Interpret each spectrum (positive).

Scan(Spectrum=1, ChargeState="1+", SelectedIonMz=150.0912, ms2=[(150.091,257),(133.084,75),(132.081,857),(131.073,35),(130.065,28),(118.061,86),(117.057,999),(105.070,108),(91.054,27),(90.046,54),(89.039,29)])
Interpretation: Composition C9H12NO+; not identified further. May be an in-source fragment. Estimated probability 1.00. Eluted at 403 s.
Annotated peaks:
150.091 C9H12NO+ (precursor)
132.081 C9H10N+
117.057 C8H7N+•
105.070 C8H9+

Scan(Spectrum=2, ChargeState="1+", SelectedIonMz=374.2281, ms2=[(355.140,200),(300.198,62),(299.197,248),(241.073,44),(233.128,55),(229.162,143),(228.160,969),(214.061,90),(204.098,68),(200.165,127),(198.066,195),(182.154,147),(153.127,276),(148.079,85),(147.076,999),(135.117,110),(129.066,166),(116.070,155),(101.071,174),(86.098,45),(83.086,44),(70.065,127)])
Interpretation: C17H32N3O6+; most likely C17H31N3O6 as [M+H]+. No structure assigned. Estimated probability 0.98. Eluted at 404 s.
Possible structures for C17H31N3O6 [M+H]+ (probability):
CCCCCCCC(O)CC(=O)NCC(=O)NC(C)C(=O)NCC(=O)O (in silico) 0.18
other 0.82
Annotated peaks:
299.197 C15H27N2O4+
228.160 C12H22NO3+
204.098 C7H14N3O4+
200.165 C11H22NO2+
198.066 C11H8N3O+
182.154 C11H20NO+
153.127 C10H17O+
147.076 C5H11N2O3+
135.117 C10H15+
129.066 C5H9N2O2+
116.070 C5H10NO2+
101.071 C4H9N2O+
83.086 C6H11+
70.065 C4H8N+

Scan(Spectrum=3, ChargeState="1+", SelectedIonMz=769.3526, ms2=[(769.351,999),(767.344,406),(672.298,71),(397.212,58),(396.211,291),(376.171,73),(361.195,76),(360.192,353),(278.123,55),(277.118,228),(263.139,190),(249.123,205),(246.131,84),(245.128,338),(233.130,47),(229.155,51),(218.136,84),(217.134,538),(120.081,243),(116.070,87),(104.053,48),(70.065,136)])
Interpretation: C39H50N6NaO9+; most likely C39H50N6O9 as [M+Na]+. No structure assigned. Class: Polypeptides. Another ion of the same compound would help confirm this. Estimated probability 0.91. Eluted at 405 s.
Annotated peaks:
769.351 C39H50N6NaO9+ (precursor)
672.298 C34H43N5NaO8+
396.211 C17H31N3NaO6+
277.118 C14H17N2O4+
263.139 C14H19N2O3+
249.123 C13H17N2O3+
245.128 C14H17N2O2+
217.134 C13H17N2O+
120.081 C8H10N+
116.070 C5H10NO2+
70.065 C4H8N+

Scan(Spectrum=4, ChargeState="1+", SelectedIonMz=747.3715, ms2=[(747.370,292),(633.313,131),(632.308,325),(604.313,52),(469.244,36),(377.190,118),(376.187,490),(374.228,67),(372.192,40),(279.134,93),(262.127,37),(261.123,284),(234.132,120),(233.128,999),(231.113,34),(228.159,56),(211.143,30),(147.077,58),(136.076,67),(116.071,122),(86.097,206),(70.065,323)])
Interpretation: C39H51N6O9+; most likely C39H50N6O9 as [M+H]+. No structure assigned. Class: Polypeptides. Estimated probability 0.99. Eluted at 406 s.
Possible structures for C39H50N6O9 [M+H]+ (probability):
CC(C)CC(NC(=O)C(Cc1ccccc1)NC(=O)C1CCC(=O)N1)C(=O)N1CCCC1C(=O)NC(Cc1ccc(O)cc1)C(=O)N1CCCC1C(=O)O (in silico) 0.16
other 0.84
Annotated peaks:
747.370 C39H51N6O9+ (precursor)
632.308 C34H42N5O7+
604.313 C33H42N5O6+
376.187 C19H26N3O5+
374.228 C17H32N3O6+
372.192 C20H26N3O4+
261.123 C14H17N2O3+
233.128 C13H17N2O2+
228.159 C12H22NO3+
136.076 C8H10NO+
116.071 C5H10NO2+
86.097 C5H12N+
70.065 C4H8N+

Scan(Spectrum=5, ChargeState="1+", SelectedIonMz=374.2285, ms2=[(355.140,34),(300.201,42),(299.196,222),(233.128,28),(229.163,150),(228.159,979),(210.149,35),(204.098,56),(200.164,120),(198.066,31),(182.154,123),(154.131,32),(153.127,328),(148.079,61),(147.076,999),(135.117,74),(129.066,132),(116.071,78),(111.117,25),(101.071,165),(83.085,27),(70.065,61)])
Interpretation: C17H32N3O6+; most likely C17H31N3O6 as [M+H]+. No structure assigned. Estimated probability 0.99. Eluted at 407 s.
Possible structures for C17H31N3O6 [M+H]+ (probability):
CCCCCCCC(O)CC(=O)NCC(=O)NC(C)C(=O)NCC(=O)O (in silico) 0.18
other 0.82
Annotated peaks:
299.196 C15H27N2O4+
228.159 C12H22NO3+
204.098 C7H14N3O4+
200.164 C11H22NO2+
182.154 C11H20NO+
153.127 C10H17O+
147.076 C5H11N2O3+
135.117 C10H15+
129.066 C5H9N2O2+
116.071 C5H10NO2+
101.071 C4H9N2O+
70.065 C4H8N+

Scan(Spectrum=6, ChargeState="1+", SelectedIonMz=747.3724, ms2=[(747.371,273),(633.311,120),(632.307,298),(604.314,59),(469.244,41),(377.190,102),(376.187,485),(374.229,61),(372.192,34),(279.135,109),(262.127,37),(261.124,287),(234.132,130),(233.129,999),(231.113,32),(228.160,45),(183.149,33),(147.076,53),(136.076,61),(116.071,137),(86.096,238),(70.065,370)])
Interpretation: C39H51N6O9+; most likely C39H50N6O9 as [M+H]+. No structure assigned. Estimated probability 0.99. Eluted at 407 s.
Possible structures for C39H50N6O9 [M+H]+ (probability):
CC(C)CC(NC(=O)C(Cc1ccccc1)NC(=O)C1CCC(=O)N1)C(=O)N1CCCC1C(=O)NC(Cc1ccc(O)cc1)C(=O)N1CCCC1C(=O)O (in silico) 0.16
other 0.84
Annotated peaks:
747.371 C39H51N6O9+ (precursor)
632.307 C34H42N5O7+
604.314 C33H42N5O6+
376.187 C19H26N3O5+
374.229 C17H32N3O6+
261.124 C14H17N2O3+
233.129 C13H17N2O2+
228.160 C12H22NO3+
147.076 C5H11N2O3+
136.076 C8H10NO+
116.071 C5H10NO2+
86.096 C5H12N+
70.065 C4H8N+

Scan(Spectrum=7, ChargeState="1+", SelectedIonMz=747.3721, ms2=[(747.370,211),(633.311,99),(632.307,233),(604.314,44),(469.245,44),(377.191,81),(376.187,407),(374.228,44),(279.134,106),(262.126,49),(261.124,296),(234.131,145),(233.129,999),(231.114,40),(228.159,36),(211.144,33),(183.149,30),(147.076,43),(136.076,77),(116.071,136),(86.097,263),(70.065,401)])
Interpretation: C39H51N6O9+; most likely C39H50N6O9 as [M+H]+. No structure assigned. Estimated probability 0.99. Eluted at 409 s.
Possible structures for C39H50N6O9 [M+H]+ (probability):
CC(C)CC(NC(=O)C(Cc1ccccc1)NC(=O)C1CCC(=O)N1)C(=O)N1CCCC1C(=O)NC(Cc1ccc(O)cc1)C(=O)N1CCCC1C(=O)O (in silico) 0.16
other 0.84
Annotated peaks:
747.370 C39H51N6O9+ (precursor)
632.307 C34H42N5O7+
376.187 C19H26N3O5+
374.228 C17H32N3O6+
279.134 C14H19N2O4+
261.124 C14H17N2O3+
233.129 C13H17N2O2+
147.076 C5H11N2O3+
136.076 C8H10NO+
116.071 C5H10NO2+
86.097 C5H12N+
70.065 C4H8N+

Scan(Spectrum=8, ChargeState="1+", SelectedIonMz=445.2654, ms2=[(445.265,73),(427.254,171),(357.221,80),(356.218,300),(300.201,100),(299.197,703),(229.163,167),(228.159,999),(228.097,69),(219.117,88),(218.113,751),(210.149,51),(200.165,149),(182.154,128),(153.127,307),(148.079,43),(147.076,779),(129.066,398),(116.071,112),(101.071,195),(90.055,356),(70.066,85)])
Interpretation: C20H37N4O7+; most likely C20H36N4O7 as [M+H]+. No structure assigned. Class: Polypeptides. Estimated probability 0.98. Eluted at 414 s.
Possible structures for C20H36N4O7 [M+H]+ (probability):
CCCCCCCC(O)CC(=O)NCC(=O)NC(C)C(=O)NCC(=O)NC(C)C(=O)O (in silico) 0.15
other 0.85
Annotated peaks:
445.265 C20H37N4O7+ (precursor)
427.254 C20H35N4O6+
356.218 C17H30N3O5+
299.197 C15H27N2O4+
228.159 C12H22NO3+
228.097 C9H14N3O4+
218.113 C8H16N3O4+
210.149 C12H20NO2+
200.165 C11H22NO2+
182.154 C11H20NO+
153.127 C10H17O+
147.076 C5H11N2O3+
129.066 C5H9N2O2+
116.071 C5H10NO2+
101.071 C4H9N2O+
90.055 C3H8NO2+
70.066 C4H8N+

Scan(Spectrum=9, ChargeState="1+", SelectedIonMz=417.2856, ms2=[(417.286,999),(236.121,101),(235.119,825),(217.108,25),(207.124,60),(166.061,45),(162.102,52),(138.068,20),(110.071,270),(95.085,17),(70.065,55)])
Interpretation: Composition C23H37N4O3+; not identified further. Estimated probability 0.95. Eluted at 414 s.
Possible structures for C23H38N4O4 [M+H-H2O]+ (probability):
CCCCCCCCCCCC(=O)NC(Cc1cnc[nH]1)C(=O)N1CCCC1C(=O)O (in silico) 0.23
other 0.77
Annotated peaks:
417.286 C23H37N4O3+ (precursor)
235.119 C11H15N4O2+
207.124 C10H15N4O+
166.061 C7H8N3O2+
162.102 C9H12N3+
110.071 C5H8N3+
70.065 C4H8N+

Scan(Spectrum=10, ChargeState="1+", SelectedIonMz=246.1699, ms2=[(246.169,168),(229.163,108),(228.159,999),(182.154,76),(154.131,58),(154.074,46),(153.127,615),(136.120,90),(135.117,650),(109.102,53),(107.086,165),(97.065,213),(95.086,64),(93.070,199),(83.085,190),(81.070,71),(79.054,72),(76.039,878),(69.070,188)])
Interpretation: 3-hydroxydecanoyl glycine, C12H23NO4, [M+H]+, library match (level 2). SMILES CCCCCCCC(O)CC(=O)NCC(=O)O. Eluted at 416 s.
Annotated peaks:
246.169 C12H24NO4+ (precursor)
228.159 C12H22NO3+
182.154 C11H20NO+
153.127 C10H17O+
135.117 C10H15+
109.102 C8H13+
107.086 C8H11+
97.065 C6H9O+
95.086 C7H11+
93.070 C7H9+
83.085 C6H11+
81.070 C6H9+
79.054 C6H7+
76.039 C2H6NO2+
69.070 C5H9+

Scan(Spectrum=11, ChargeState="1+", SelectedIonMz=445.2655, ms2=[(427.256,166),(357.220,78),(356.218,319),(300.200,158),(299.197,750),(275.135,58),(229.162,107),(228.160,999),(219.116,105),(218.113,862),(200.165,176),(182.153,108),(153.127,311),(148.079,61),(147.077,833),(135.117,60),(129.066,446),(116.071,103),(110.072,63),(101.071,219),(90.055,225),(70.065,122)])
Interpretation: C20H37N4O7+; most likely C20H36N4O7 as [M+H]+. No structure assigned. Class: Polypeptides. Estimated probability 0.98. Eluted at 416 s.
Possible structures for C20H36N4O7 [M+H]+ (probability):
CCCCCCCC(O)CC(=O)NCC(=O)NC(C)C(=O)NCC(=O)NC(C)C(=O)O (in silico) 0.15
other 0.85
Annotated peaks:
427.256 C20H35N4O6+
356.218 C17H30N3O5+
299.197 C15H27N2O4+
275.135 C10H19N4O5+
228.160 C12H22NO3+
218.113 C8H16N3O4+
200.165 C11H22NO2+
182.153 C11H20NO+
153.127 C10H17O+
147.077 C5H11N2O3+
135.117 C10H15+
129.066 C5H9N2O2+
116.071 C5H10NO2+
110.072 C5H8N3+
101.071 C4H9N2O+
90.055 C3H8NO2+
70.065 C4H8N+

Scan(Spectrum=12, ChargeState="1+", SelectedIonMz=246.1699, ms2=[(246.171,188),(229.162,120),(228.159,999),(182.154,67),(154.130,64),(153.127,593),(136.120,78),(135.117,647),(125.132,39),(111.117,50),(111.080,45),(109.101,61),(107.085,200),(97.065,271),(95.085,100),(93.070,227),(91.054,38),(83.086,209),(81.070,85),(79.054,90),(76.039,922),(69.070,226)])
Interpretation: [M+H]+, C12H23NO4, CCCCCCCC(O)CC(=O)NCC(=O)O, 3-hydroxydecanoyl glycine [level 2]. Eluted at 417 s.
Annotated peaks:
246.171 C12H24NO4+ (precursor)
228.159 C12H22NO3+
182.154 C11H20NO+
153.127 C10H17O+
135.117 C10H15+
125.132 C9H17+
111.117 C8H15+
111.080 C7H11O+
109.101 C8H13+
107.085 C8H11+
97.065 C6H9O+
95.085 C7H11+
93.070 C7H9+
83.086 C6H11+
81.070 C6H9+
79.054 C6H7+
76.039 C2H6NO2+
69.070 C5H9+

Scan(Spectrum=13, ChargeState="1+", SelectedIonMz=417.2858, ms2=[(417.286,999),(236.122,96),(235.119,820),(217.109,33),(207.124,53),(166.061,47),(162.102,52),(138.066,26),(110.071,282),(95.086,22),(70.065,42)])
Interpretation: Composition C23H37N4O3+; not identified further. Estimated probability 0.95. Eluted at 417 s.
Possible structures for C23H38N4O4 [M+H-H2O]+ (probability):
CCCCCCCCCCCC(=O)NC(Cc1cnc[nH]1)C(=O)N1CCCC1C(=O)O (in silico) 0.23
other 0.77
Annotated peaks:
417.286 C23H37N4O3+ (precursor)
235.119 C11H15N4O2+
217.109 C11H13N4O+
207.124 C10H15N4O+
166.061 C7H8N3O2+
162.102 C9H12N3+
110.071 C5H8N3+
70.065 C4H8N+

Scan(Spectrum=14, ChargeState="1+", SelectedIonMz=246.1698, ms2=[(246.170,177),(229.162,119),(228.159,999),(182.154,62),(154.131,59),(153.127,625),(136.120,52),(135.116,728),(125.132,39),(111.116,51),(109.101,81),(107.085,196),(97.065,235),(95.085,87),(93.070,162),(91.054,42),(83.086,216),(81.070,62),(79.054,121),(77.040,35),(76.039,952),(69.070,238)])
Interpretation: C12H23NO4, seen as [M+H]+. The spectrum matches 3-hydroxydecanoyl glycine, CCCCCCCC(O)CC(=O)NCC(=O)O (MSI level 2). Eluted at 418 s.
Annotated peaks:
246.170 C12H24NO4+ (precursor)
228.159 C12H22NO3+
182.154 C11H20NO+
153.127 C10H17O+
135.116 C10H15+
125.132 C9H17+
111.116 C8H15+
109.101 C8H13+
107.085 C8H11+
97.065 C6H9O+
95.085 C7H11+
93.070 C7H9+
83.086 C6H11+
81.070 C6H9+
79.054 C6H7+
76.039 C2H6NO2+
69.070 C5H9+

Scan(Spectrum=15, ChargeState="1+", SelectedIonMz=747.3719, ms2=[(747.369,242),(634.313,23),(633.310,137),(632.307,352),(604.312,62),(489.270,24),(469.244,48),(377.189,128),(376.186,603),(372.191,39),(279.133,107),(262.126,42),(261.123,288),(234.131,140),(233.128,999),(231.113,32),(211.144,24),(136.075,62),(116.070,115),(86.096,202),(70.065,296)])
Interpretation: C39H51N6O9+; most likely C39H50N6O9 as [M+H]+. No structure assigned. Class: Polypeptides. Estimated probability 0.99. Eluted at 418 s.
Possible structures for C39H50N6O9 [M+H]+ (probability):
CC(C)CC(NC(=O)C(Cc1ccccc1)NC(=O)C1CCC(=O)N1)C(=O)N1CCCC1C(=O)NC(Cc1ccc(O)cc1)C(=O)N1CCCC1C(=O)O (in silico) 0.16
other 0.84
Annotated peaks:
747.369 C39H51N6O9+ (precursor)
632.307 C34H42N5O7+
604.312 C33H42N5O6+
376.186 C19H26N3O5+
279.133 C14H19N2O4+
261.123 C14H17N2O3+
233.128 C13H17N2O2+
136.075 C8H10NO+
116.070 C5H10NO2+
86.096 C5H12N+
70.065 C4H8N+

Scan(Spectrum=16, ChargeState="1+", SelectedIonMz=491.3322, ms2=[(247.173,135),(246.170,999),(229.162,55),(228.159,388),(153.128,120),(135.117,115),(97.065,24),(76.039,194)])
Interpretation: Composition C24H47N2O8+; not identified further. Class: Carboxylic acids and derivatives. Estimated probability 0.99. Eluted at 419 s.
Annotated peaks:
246.170 C12H24NO4+
228.159 C12H22NO3+
153.128 C10H17O+
135.117 C10H15+
76.039 C2H6NO2+

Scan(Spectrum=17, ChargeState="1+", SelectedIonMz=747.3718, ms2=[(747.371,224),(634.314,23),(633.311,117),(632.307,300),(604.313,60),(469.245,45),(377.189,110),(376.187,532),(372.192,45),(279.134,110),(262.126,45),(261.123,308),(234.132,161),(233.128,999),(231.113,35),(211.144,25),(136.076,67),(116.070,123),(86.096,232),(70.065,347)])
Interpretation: C39H51N6O9+; most likely C39H50N6O9 as [M+H]+. No structure assigned. Estimated probability 0.99. Eluted at 420 s.
Possible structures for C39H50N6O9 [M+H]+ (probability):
CC(C)CC(NC(=O)C(Cc1ccccc1)NC(=O)C1CCC(=O)N1)C(=O)N1CCCC1C(=O)NC(Cc1ccc(O)cc1)C(=O)N1CCCC1C(=O)O (in silico) 0.16
other 0.84
Annotated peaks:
747.371 C39H51N6O9+ (precursor)
632.307 C34H42N5O7+
604.313 C33H42N5O6+
469.245 C25H33N4O5+
376.187 C19H26N3O5+
372.192 C20H26N3O4+
261.123 C14H17N2O3+
233.128 C13H17N2O2+
136.076 C8H10NO+
116.070 C5H10NO2+
86.096 C5H12N+
70.065 C4H8N+

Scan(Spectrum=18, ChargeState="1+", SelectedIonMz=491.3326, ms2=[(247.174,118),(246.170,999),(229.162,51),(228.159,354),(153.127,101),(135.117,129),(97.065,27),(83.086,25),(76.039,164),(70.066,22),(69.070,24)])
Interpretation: Composition C24H47N2O8+; not identified further. Class: Carboxylic acids and derivatives. Estimated probability 0.99. Eluted at 420 s.
Annotated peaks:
246.170 C12H24NO4+
228.159 C12H22NO3+
153.127 C10H17O+
135.117 C10H15+
76.039 C2H6NO2+

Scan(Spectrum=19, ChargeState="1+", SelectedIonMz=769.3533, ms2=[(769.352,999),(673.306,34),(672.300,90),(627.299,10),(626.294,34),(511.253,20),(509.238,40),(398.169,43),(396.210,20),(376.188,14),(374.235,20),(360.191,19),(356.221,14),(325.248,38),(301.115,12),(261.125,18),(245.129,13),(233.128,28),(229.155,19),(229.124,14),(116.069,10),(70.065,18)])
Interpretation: C39H50N6NaO9+; most likely C39H50N6O9 as [M+Na]+. No structure assigned. Class: Polypeptides. Another ion of the same compound would help confirm this. Estimated probability 0.91. Eluted at 421 s.
Annotated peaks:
769.352 C39H50N6NaO9+ (precursor)
672.300 C34H43N5NaO8+
626.294 C33H41N5NaO6+
398.169 C19H25N3NaO5+
374.235 C23H28N5+
360.191 C19H26N3O4+
356.221 C22H30NO3+
325.248 C18H33N2O3+
261.125 C17H18NaO+
233.128 C13H17N2O2+
229.155 C11H21N2O3+
70.065 C4H8N+

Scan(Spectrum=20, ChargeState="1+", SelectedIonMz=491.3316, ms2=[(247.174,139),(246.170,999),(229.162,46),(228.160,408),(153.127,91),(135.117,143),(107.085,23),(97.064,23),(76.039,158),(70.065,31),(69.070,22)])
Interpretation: Composition C24H47N2O8+; not identified further. Class: Carboxylic acids and derivatives. Estimated probability 0.99. Eluted at 422 s.
Annotated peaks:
246.170 C12H24NO4+
228.160 C12H22NO3+
153.127 C10H17O+
135.117 C10H15+
76.039 C2H6NO2+

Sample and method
Sample origin: Burkholderia
Instrument: impact
Sample: medium: LB; strain: Burkholderia multivorans CF-1; extract: solid-phase extraction; time: 24 h
Data set: Burkholderia trimethoprim LB
